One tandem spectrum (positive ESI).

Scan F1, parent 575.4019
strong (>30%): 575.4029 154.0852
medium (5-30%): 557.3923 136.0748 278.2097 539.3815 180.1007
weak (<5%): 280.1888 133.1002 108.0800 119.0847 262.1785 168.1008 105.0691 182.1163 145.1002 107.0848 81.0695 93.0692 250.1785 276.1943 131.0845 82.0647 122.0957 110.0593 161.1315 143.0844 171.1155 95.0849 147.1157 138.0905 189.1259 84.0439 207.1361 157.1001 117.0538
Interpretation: Ion formula probably C33H55N2O6+. Confidence 0.76. RT 6.5 min.

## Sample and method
Source given for the study: environmental samples
Acquired on: Q Exactive
Preparation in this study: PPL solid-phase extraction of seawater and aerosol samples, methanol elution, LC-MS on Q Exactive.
Sample: time: bloom 1; extract: PPL solid-phase extraction, methanol elution
Study: IIN - MART2018 Sea Spray Aerosol
